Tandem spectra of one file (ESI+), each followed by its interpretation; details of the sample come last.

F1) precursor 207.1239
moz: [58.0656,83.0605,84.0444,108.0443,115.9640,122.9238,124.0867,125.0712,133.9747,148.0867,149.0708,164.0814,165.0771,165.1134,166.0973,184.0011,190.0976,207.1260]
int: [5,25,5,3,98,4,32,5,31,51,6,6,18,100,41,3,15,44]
ann: ["C3H8N+","C4H7N2+","C4H6NO+",null,null,null,"C6H10N3+","C6H9N2O+",null,"C8H10N3+","C8H9N2O+","C8H10N3O+","C7H9N4O+","C8H13N4+","C8H12N3O+",null,"C10H12N3O+","precursor"]
Annotation: Composition C10H15N4O+; not identified further. It comes off at 11.7 min.

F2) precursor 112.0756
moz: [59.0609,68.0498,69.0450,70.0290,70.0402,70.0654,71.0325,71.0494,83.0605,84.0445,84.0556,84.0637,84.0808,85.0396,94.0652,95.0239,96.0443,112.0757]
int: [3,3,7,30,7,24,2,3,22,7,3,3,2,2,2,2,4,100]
ann: [null,"C4H6N+",null,"C3H4NO+",null,"C4H8N+",null,"C4H7O+",null,"C4H6NO+",null,null,"C5H10N+",null,"C6H8N+",null,"C5H6NO+","precursor"]
Annotation: C6H10NO+; most likely C6H9NO as [M+H]+. No structure assigned. It comes off at 11.7 min.
Possible structures for C6H9NO [M+H]+ (probability): N-Vinyl-2-pyrrolidone, C=CN1CCCC1=O (0.08); 2-methyl-3,5-dihydro-2H-pyridin-4-one, CC1CC(=O)CC=N1 (0.05); Cc1nc(C)c(C)o1 (0.04); 4-[(E)-prop-1-enyl]azetidin-2-one, CC=CC1CC(=O)N1 (0.03); other (0.80)

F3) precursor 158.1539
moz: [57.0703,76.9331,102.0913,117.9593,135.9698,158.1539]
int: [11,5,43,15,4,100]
ann: ["C4H9+",null,"C5H12NO+",null,null,"precursor"]
Annotation: C9H20NO+; most likely C9H19NO as [M+H]+. No structure assigned. It comes off at 9.4 min.
Possible structures for C9H19NO [M+H]+ (probability): N,N-dibutylformamide, CCCCN(C=O)CCCC (0.40); N-tert-butyl-2,2-dimethylpropanamide, CC(C)(C)NC(=O)C(C)(C)C (0.06); other (0.54)

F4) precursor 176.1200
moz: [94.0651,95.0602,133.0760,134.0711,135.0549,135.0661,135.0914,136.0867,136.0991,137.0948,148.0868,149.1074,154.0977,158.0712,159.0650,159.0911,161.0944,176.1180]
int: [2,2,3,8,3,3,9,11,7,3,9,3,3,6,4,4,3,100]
ann: ["C6H8N+","C5H7N2+","C8H9N2+","C7H8N3+",null,null,"C8H11N2+","C7H10N3+","C8H12N2+•","C7H11N3+•","C8H10N3+","C9H13N2+",null,null,null,"C10H11N2+","C9H11N3+•","precursor"]
Annotation: Composition C10H14N3+; not identified further. It comes off at 11.8 min.

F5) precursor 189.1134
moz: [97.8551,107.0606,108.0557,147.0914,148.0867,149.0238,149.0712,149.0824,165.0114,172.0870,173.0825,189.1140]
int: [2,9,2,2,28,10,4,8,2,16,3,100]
ann: [null,"C6H7N2+","C5H6N3+","C9H11N2+","C8H10N3+",null,null,"C7H9N4+",null,"C10H10N3+","C9H9N4+","precursor"]
Annotation: Composition C10H13N4+; not identified further. It comes off at 9.0 min.

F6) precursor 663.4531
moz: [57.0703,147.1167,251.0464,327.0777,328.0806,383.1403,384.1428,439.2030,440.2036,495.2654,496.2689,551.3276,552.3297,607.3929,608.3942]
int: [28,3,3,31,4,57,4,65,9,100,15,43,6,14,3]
ann: ["C4H9+",null,null,"C18H16O4P+",null,"C22H24O4P+",null,"C26H32O4P+",null,"C30H40O4P+",null,"C34H48O4P+",null,"C38H56O4P+",null]
Annotation: Composition C42H64O4P+; not identified further. Likely class: Organic phosphoric acids and derivatives. It comes off at 10.6 min.

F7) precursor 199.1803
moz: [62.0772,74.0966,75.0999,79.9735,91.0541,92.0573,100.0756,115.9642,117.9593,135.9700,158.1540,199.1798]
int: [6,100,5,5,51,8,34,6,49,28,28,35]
ann: [null,"C4H12N+",null,null,"C7H7+",null,"C5H10NO+",null,null,null,"C9H20NO+","precursor"]
Annotation: C11H23N2O+; most likely C11H22N2O as [M+H]+. No structure assigned. Likely class: Organic carbonic acids and derivatives. It comes off at 8.4 min.
Possible structures for C11H22N2O [M+H]+ (probability): 3-cyclohexyl-1,1-diethylurea, CCN(CC)C(=O)NC1CCCCC1 (0.38); other (0.62)

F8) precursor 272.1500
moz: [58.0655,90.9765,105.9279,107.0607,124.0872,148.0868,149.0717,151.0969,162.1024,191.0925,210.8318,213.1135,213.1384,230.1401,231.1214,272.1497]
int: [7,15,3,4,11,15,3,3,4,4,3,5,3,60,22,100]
ann: ["C3H8N+",null,null,"C6H7N2+","C6H10N3+","C8H10N3+","C8H9N2O+","C7H11N4+","C9H12N3+","C9H11N4O+",null,"C12H13N4+",null,"C12H16N5+",null,"precursor"]
Annotation: Composition C14H18N5O+; not identified further. This ion alone may not settle the call. It comes off at 11.8 min.

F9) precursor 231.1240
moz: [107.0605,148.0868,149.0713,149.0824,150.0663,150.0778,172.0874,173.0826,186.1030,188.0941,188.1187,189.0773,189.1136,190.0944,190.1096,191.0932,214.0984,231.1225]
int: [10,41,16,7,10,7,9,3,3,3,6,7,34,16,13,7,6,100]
ann: ["C6H7N2+","C8H10N3+","C8H9N2O+","C7H9N4+","C7H8N3O+","C8H10N2O+•","C10H10N3+","C9H9N4+","C11H12N3+",null,"C11H14N3+","C9H9N4O+","C10H13N4+",null,"C11H14N2O+•","C9H11N4O+",null,"precursor"]
Annotation: Composition C12H15N4O+; not identified further. It comes off at 11.7 min.

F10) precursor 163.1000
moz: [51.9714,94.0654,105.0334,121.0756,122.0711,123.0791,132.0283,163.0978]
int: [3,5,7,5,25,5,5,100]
ann: [null,"C6H8N+",null,"C7H9N2+","C6H8N3+","C6H9N3+•",null,"precursor"]
Annotation: Composition C8H11N4+; not identified further. It comes off at 11.5 min.

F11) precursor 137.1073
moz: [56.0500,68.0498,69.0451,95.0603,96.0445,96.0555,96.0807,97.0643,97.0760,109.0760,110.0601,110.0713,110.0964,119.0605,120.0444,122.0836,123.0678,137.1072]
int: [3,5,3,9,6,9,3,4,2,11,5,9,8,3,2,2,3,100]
ann: ["C3H6N+","C4H6N+","C3H5N2+","C5H7N2+",null,null,"C6H10N+",null,"C5H9N2+","C6H9N2+",null,null,"C7H12N+",null,null,"C7H10N2+•",null,"precursor"]
Annotation: Composition C8H13N2+; not identified further. It comes off at 11.7 min.
Possible structures for C8H12N2 [M+H]+ (probability): 2-ethyl-3,5-dimethylpyrazine, CCc1ncc(C)nc1C (0.14); 2,3,5,6-Tetramethylpyrazine, Cc1nc(C)c(C)nc1C (0.06); 3-Ethyl-2,5-dimethylpyrazine, CCc1nc(C)cnc1C (0.06); 2-Isopropyl-5-methylpyrazine, Cc1cnc(C(C)C)cn1 (0.04); 5-Ethyl-2,3-dimethylpyrazine, CCc1cnc(C)c(C)n1 (0.03); other (0.67)

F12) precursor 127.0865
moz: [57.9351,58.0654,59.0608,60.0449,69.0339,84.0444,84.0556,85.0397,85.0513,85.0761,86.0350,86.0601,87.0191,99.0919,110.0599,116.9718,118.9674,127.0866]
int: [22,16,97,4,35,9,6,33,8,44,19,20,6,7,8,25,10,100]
ann: [null,"C3H8N+","C2H7N2+","C2H6NO+","C4H5O+","C4H6NO+",null,"C3H5N2O+",null,"C4H9N2+",null,"C4H8NO+",null,"C5H11N2+","C6H8NO+",null,null,"precursor"]
Annotation: C6H11N2O+; most likely C6H10N2O as [M+H]+. No structure assigned. It comes off at 9.3 min.
Possible structures for C6H10N2O [M+H]+ (probability): 2,4-dimethyl-4,5-dihydro-1H-pyrimidin-6-one, CC1=NC(C)CC(=O)N1 (0.38); other (0.62)

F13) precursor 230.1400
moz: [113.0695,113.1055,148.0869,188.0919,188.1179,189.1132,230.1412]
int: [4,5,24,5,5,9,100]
ann: [null,null,"C8H10N3+",null,"C11H14N3+","C10H13N4+","precursor"]
Annotation: Composition C12H16N5+; not identified further. It comes off at 9.2 min.

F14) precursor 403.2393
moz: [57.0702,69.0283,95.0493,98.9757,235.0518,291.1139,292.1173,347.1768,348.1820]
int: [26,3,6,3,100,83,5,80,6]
ann: ["C4H9+",null,null,null,"C12H12O3P+","C16H20O3P+",null,"C20H28O3P+",null]
Annotation: C24H36O3P+; most likely C24H35O3P as [M+H]+. No structure assigned. Likely class: Benzene and substituted derivatives. It comes off at 9.1 min.
Possible structures for C24H35O3P [M+H]+ (probability): CC(C)(C)c1ccc(OP(O)Oc2ccc(C(C)(C)C)cc2C(C)(C)C)cc1 (0.12); CC(C)(C)c1ccc(OP(O)Oc2ccccc2C(C)(C)C)c(C(C)(C)C)c1 (0.09); CCCCOP(Oc1ccc(C(C)(C)C)cc1)Oc1ccc(C(C)(C)C)cc1 (in silico) (0.04); other (0.75)

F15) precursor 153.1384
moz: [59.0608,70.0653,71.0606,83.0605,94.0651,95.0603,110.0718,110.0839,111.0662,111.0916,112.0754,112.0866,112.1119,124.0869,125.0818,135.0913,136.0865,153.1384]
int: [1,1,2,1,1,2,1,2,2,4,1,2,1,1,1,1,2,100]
ann: ["C2H7N2+","C4H8N+","C3H7N2+","C4H7N2+","C6H8N+","C5H7N2+",null,null,null,"C6H11N2+",null,null,"C7H14N+",null,null,null,null,"precursor"]
Annotation: Composition C9H17N2+; not identified further. It comes off at 11.8 min.

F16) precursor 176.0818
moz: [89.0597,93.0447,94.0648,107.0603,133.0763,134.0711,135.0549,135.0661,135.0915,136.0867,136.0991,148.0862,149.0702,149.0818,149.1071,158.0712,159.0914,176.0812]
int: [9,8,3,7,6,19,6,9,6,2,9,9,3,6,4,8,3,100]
ann: [null,"C5H5N2+","C6H8N+","C6H7N2+","C8H9N2+","C7H8N3+","C7H7N2O+",null,null,null,null,"C8H10N3+","C8H9N2O+",null,null,"C9H8N3+",null,"precursor"]
Annotation: Composition C9H10N3O+; not identified further. It comes off at 11.7 min.

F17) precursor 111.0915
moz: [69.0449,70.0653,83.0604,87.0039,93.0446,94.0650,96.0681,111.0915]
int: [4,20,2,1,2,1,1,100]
ann: ["C3H5N2+","C4H8N+","C4H7N2+",null,null,null,null,"precursor"]
Annotation: Composition C6H11N2+; not identified further. It comes off at 11.8 min.

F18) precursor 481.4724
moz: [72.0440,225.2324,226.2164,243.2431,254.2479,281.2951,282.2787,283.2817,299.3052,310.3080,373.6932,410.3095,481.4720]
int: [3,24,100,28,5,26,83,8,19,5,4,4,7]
ann: [null,"C14H29N2+","C14H28NO+","C14H31N2O+","C16H32NO+","C18H37N2+","C18H36NO+",null,"C18H39N2O+",null,null,null,"precursor"]
Annotation: C30H61N2O2+; most likely C30H60N2O2 as [M+H]+. No structure assigned. It comes off at 9.8 min.
Possible structures for C30H60N2O2 [M+H]+ (probability): CCCCCCCCCCCCCCCC(=O)NCCNC(=O)CCCCCCCCCCC (in silico) (0.18); other (0.82)

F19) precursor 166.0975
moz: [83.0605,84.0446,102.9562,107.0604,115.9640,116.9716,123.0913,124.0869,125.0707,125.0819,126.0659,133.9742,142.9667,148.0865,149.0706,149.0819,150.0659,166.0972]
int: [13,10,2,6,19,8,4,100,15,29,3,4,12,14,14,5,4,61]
ann: ["C4H7N2+","C4H6NO+",null,"C6H7N2+",null,null,"C7H11N2+","C6H10N3+","C6H9N2O+",null,null,null,null,"C8H10N3+","C8H9N2O+",null,null,"precursor"]
Annotation: C8H12N3O+; most likely C8H11N3O as [M+H]+. No structure assigned. It comes off at 9.3 min.
Possible structures for C8H11N3O [M+H]+ (probability): 1-(4,6-dimethyl-1,3,5-triazin-2-yl)propan-2-one, CC(=O)Cc1nc(C)nc(C)n1 (0.09); N-(4,6-dimethylpyrimidin-2-yl)acetamide, CC(=O)Nc1nc(C)cc(C)n1 (0.05); other (0.86)

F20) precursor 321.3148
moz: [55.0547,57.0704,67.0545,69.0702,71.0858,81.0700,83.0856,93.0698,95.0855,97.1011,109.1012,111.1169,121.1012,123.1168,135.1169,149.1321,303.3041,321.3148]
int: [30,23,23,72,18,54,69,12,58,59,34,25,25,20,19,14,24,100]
ann: ["C4H7+","C4H9+","C5H7+","C5H9+","C5H11+","C6H9+","C6H11+","C7H9+","C7H11+","C7H13+","C8H13+","C8H15+","C9H13+","C9H15+","C10H15+","C11H17+","C22H39+","precursor"]
Annotation: Composition C22H41O+; not identified further. Likely class: Fatty Acyls. It comes off at 9.1 min.

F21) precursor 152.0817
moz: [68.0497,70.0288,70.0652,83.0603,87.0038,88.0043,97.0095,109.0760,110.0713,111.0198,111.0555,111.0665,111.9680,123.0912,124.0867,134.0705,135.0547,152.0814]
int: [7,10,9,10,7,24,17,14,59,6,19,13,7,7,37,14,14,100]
ann: ["C4H6N+","C3H4NO+","C4H8N+","C4H7N2+",null,null,null,"C6H9N2+","C5H8N3+",null,"C5H7N2O+",null,null,null,"C6H10N3+","C7H8N3+","C7H7N2O+","precursor"]
Annotation: Composition C7H10N3O+; not identified further. It comes off at 9.3 min.

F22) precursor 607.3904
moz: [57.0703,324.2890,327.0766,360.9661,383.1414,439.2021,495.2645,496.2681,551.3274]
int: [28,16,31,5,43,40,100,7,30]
ann: ["C4H9+",null,null,null,"C22H24O4P+","C26H32O4P+","C30H40O4P+",null,"C34H48O4P+"]
Annotation: C38H56O4P+; most likely C38H55O4P as [M+H]+. No structure assigned. Likely class: Organic phosphoric acids and derivatives. It comes off at 10.6 min.
Possible structures for C38H55O4P [M+H]+ (probability): CC(C)(C)c1ccc(OP(=O)(Oc2ccc(C(C)(C)C)cc2C(C)(C)C)Oc2ccc(C(C)(C)C)cc2C(C)(C)C)cc1 (in silico) (0.15); (2-tert-butylphenyl) bis(2,4-ditert-butylphenyl) phosphate, CC(C)(C)c1ccc(OP(=O)(Oc2ccccc2C(C)(C)C)Oc2ccc(C(C)(C)C)cc2C(C)(C)C)c(C(C)(C)C)c1 (0.14); other (0.71)

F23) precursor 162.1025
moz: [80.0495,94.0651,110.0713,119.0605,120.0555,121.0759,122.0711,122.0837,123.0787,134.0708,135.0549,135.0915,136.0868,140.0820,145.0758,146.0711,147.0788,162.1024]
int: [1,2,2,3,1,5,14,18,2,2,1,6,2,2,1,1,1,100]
ann: ["C5H6N+","C6H8N+","C5H8N3+","C7H7N2+","C6H6N3+","C7H9N2+","C6H8N3+","C7H10N2+•","C6H9N3+•","C7H8N3+",null,"C8H11N2+","C7H10N3+",null,"C9H9N2+","C8H8N3+",null,"precursor"]
Annotation: Composition C9H12N3+; not identified further. May be an in-source fragment. It comes off at 11.7 min.

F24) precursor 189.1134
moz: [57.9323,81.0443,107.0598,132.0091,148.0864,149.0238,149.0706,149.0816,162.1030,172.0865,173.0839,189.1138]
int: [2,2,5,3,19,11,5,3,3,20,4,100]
ann: [null,"C4H5N2+","C6H7N2+",null,"C8H10N3+",null,null,"C7H9N4+","C9H12N3+","C10H10N3+",null,"precursor"]
Annotation: Composition C10H13N4+; not identified further. It comes off at 8.5 min.

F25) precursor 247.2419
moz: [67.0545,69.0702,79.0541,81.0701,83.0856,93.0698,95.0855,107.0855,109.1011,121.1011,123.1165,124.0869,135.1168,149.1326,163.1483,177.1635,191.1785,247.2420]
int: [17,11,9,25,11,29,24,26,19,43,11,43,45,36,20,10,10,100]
ann: ["C5H7+","C5H9+","C6H7+","C6H9+","C6H11+","C7H9+","C7H11+","C8H11+","C8H13+","C9H13+","C9H15+",null,"C10H15+","C11H17+","C12H19+","C13H21+","C14H23+","precursor"]
Annotation: Composition C18H31+; not identified further. It comes off at 8.4 min.

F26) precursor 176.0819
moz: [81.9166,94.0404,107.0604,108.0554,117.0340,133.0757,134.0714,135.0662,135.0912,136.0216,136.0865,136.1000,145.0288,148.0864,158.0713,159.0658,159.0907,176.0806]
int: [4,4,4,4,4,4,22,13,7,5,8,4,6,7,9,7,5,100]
ann: [null,"C4H4N3+","C6H7N2+","C5H6N3+","C8H5O+","C8H9N2+","C7H8N3+",null,null,null,null,null,null,"C8H10N3+","C9H8N3+",null,null,"precursor"]
Annotation: Composition C9H10N3O+; not identified further. It comes off at 9.2 min.

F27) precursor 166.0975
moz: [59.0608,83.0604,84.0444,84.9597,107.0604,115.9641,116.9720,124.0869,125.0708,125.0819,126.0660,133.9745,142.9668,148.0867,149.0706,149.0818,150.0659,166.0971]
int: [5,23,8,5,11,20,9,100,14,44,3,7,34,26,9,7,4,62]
ann: ["C2H7N2+","C4H7N2+","C4H6NO+",null,"C6H7N2+",null,null,"C6H10N3+","C6H9N2O+",null,null,null,null,"C8H10N3+","C8H9N2O+",null,"C7H8N3O+","precursor"]
Annotation: C8H12N3O+; most likely C8H11N3O as [M+H]+. No structure assigned. It comes off at 8.8 min.

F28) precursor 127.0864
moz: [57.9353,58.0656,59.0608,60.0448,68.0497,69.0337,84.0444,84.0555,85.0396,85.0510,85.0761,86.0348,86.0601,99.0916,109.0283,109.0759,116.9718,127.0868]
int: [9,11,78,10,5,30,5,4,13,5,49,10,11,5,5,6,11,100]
ann: [null,"C3H8N+","C2H7N2+","C2H6NO+","C4H6N+","C4H5O+","C4H6NO+",null,"C3H5N2O+",null,"C4H9N2+",null,"C4H8NO+","C5H11N2+",null,"C6H9N2+",null,"precursor"]
Annotation: Composition C6H11N2O+; not identified further. It comes off at 8.7 min.

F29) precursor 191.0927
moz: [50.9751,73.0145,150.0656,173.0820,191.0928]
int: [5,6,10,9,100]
ann: [null,null,"C7H8N3O+","C9H9N4+","precursor"]
Annotation: Composition C9H11N4O+; not identified further. It comes off at 11.3 min.

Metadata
Source given for the study: C57BL/6N
Mass spectrometer: Q Exactive
Study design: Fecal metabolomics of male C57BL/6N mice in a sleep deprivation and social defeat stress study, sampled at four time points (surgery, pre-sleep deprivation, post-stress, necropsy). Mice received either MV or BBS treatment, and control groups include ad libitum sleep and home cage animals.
This injection: method: C18 reverse phase, positive mode, Q Exactive; extract: methanol-water (1:1); time: post stress; latitude and longitude as deposited: 42.06 N, 87.67 W; material: rodent bedding
Study: ONR Primary - Stool
Accession: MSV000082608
